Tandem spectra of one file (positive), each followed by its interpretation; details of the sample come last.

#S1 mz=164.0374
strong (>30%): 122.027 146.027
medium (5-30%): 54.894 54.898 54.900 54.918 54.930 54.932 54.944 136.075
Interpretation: C5H10NO3S+; most likely C5H9NO3S as [M+H]+. No structure assigned. Class: Carboxylic acids and derivatives. (p = 0.95). Retention 4.6 min.
Candidates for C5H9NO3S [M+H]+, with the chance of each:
- 18% N-acetyl-l-cysteine, CC(=O)NC(CS)C(=O)O
- 82% none of these
Peak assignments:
- 146.027 C5H8NO2S+ loss of H2O
- 122.027 C3H8NO2S+ loss of C2H2O

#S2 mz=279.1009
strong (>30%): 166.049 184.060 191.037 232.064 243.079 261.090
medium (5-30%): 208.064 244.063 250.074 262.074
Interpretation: C10H19N2O5S+; most likely C10H18N2O5S as [M+H]+. No structure assigned. (p = 0.98). Retention 4.6 min.
Peak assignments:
- 262.074 C10H16NO5S+ loss of NH3
- 261.090 C10H17N2O4S+ loss of H2O
- 250.074 C9H16NO5S+ loss of CH3N
- 244.063 C10H14NO4S+ loss of H2O + NH3
- 243.079 C10H15N2O3S+ loss of 2 H2O
- 232.064 C9H14NO4S+ loss of CH5NO
- 208.064 C7H14NO4S+ loss of C3H5NO
- 191.037 C7H11O4S+ loss of C3H8N2O
- 184.060 C8H10NO4+ loss of C2H9NOS
- 166.049 C8H8NO3+

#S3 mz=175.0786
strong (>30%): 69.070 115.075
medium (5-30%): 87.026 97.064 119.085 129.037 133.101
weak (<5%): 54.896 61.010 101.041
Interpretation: The ion is C8H15O2S+. (p = 0.99). Retention 4.6 min.
Peak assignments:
- 129.037 C6H9OS+ loss of C2H6O
- 115.075 C6H11O2+ loss of C2H4S
- 97.064 C6H9O+ loss of C2H6OS
- 87.026 C4H7S+ loss of C4H8O2
- 69.070 C5H9+

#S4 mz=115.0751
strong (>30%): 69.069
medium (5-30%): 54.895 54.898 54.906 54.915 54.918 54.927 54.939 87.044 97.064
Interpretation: The ion is C6H11O2+. (p = 1.00). Retention 4.7 min.
Candidates, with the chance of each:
- 23% Caprolactone, O=C1CCCCCO1 as [M+H]+
- 15% Hexane-2,5-dione, CC(=O)CCC(C)=O as [M+H]+
- 15% 6-Hydroxycaproic acid, O=C(O)CCCCCO as [M+H-H2O]+
- 4% 5-Hexanolide, CC1CCCC(=O)O1 as [M+H]+
- 43% none of these
Peak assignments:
- 97.064 C6H9O+ loss of H2O
- 87.044 C4H7O2+ loss of C2H4
- 69.069 C5H9+ loss of CH2O2

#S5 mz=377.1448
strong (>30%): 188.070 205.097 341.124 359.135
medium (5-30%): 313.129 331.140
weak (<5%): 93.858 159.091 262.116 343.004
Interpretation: C17H21N4O6+; most likely C17H20N4O6 as [M+H]+. No structure assigned. (p = 0.96). Retention 4.8 min.
Candidates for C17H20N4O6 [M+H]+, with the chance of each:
- 48% NC(CC(=O)O)C(=O)NCC(=O)NC(Cc1c[nH]c2ccccc12)C(=O)O
- 4% NCC(=O)NC(CC(=O)O)C(=O)NC(Cc1c[nH]c2ccccc12)C(=O)O
- 48% none of these
Peak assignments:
- 359.135 C17H19N4O5+ loss of H2O
- 341.124 C17H17N4O4+ loss of 2 H2O
- 331.140 C16H19N4O4+ loss of CH2O2
- 313.129 C16H17N4O3+ loss of CH2O2 + H2O
- 205.097 C11H13N2O2+
- 188.070 C11H10NO2+
- 159.091 C10H11N2+

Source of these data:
Organism or sample type: Homo sapiens
Mass spectrometer: LTQ Orbitrap
Study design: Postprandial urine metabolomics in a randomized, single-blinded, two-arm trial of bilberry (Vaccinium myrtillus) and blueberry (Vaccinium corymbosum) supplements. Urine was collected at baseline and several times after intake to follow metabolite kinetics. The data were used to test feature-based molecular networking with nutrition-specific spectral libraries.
Time: 0 min
Material: urine
Method: positive ionization, DDA, LTQ Orbitrap
Treatment: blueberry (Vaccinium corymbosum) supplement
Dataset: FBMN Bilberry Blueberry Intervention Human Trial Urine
